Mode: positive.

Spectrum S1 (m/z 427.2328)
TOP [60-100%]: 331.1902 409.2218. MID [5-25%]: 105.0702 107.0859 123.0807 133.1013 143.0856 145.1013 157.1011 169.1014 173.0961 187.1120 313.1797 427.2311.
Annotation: The ion is C22H35O8+. Collision energy 27.5.
Peaks:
- 427.2311 = precursor
- 409.2218 = C22H33O7+ (H2O lost)
- 331.1902 = C20H27O4+ (C2H8O4 lost)
- 313.1797 = C20H25O3+
- 187.1120 = C13H15O+
- 173.0961 = C12H13O+
- 169.1014 = C13H13+
- 157.1011 = C12H13+
- 145.1013 = C11H13+
- 143.0856 = C11H11+
- 133.1013 = C10H13+
- 123.0807 = C8H11O+
- 107.0859 = C8H11+
- 105.0702 = C8H9+

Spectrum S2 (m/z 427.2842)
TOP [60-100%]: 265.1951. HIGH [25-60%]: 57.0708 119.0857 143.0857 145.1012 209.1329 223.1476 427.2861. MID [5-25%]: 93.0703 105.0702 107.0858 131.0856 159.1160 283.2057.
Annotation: Ion formula probably C27H39O4+. Collision energy 27.5.
Peaks:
- 427.2861 = precursor
- 283.2057 = C20H27O+
- 265.1951 = C20H25+
- 223.1476 = C17H19+
- 209.1329 = C16H17+
- 159.1160 = C12H15+
- 145.1012 = C11H13+
- 143.0857 = C11H11+
- 131.0856 = C10H11+
- 119.0857 = C9H11+
- 107.0858 = C8H11+
- 105.0702 = C8H9+
- 93.0703 = C7H9+
- 57.0708 = C4H9+
Ranked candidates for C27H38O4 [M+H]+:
- 14% 1-hydroxy-25,27-didehydrovitamin D3 26,23-lactone, C=C1CC(CC(C)C2CCC3C(=CC=C4CC(O)CC(O)C4=C)CCCC32C)OC1=O
- 4% C=C1C(=CC=C2CCCC3(C)C2CCC3C(C)CC2=C(O)C(=O)CC2)CC(O)CC1O
- 3% C=C1C(=CC=C2CCCC3(C)C2CCC3C(C)CC2C=C(C)C(=O)O2)CC(O)CC1O
- 79% not listed

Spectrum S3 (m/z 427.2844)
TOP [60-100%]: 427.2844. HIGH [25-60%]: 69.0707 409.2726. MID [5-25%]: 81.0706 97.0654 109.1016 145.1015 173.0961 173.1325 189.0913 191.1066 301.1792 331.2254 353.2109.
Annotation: The ion is C27H39O4+. Collision energy 27.5.
Peaks:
- 427.2844 = precursor
- 353.2109 = C23H29O3+ (C4H10O lost)
- 301.1792 = C19H25O3+
- 191.1066 = C12H15O2+
- 189.0913 = C12H13O2+
- 173.1325 = C13H17+
- 173.0961 = C12H13O+
- 145.1015 = C11H13+
- 109.1016 = C8H13+
- 97.0654 = C6H9O+
- 81.0706 = C6H9+
- 69.0707 = C5H9+

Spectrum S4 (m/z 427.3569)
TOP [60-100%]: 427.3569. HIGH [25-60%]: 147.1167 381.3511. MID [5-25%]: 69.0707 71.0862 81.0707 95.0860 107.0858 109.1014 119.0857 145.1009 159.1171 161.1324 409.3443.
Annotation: The ion is C29H47O2+. Collision energy 27.5.
Peaks:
- 427.3569 = precursor
- 381.3511 = C28H45+ (CH2O2 lost)
- 161.1324 = C12H17+
- 159.1171 = C12H15+
- 147.1167 = C11H15+
- 145.1009 = C11H13+
- 119.0857 = C9H11+
- 109.1014 = C8H13+
- 107.0858 = C8H11+
- 95.0860 = C7H11+
- 81.0707 = C6H9+
- 71.0862 = C5H11+
- 69.0707 = C5H9+

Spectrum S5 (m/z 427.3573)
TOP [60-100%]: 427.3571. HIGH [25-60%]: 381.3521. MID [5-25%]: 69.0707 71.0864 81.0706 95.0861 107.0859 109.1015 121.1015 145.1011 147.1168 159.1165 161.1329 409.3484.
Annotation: The ion is C29H47O2+. Collision energy 27.5.
Peaks:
- 427.3571 = precursor
- 381.3521 = C28H45+ (CH2O2 lost)
- 161.1329 = C12H17+
- 159.1165 = C12H15+
- 147.1168 = C11H15+
- 145.1011 = C11H13+
- 121.1015 = C9H13+
- 109.1015 = C8H13+
- 107.0859 = C8H11+
- 95.0861 = C7H11+
- 81.0706 = C6H9+
- 71.0864 = C5H11+
- 69.0707 = C5H9+

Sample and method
Study organism: Taxus wallichiana var. chinensis
MS platform: Q Exactive
Dataset: Reference metabolome of Taxus wallichiana var. chinensis, several tissues, redundant spectra removed
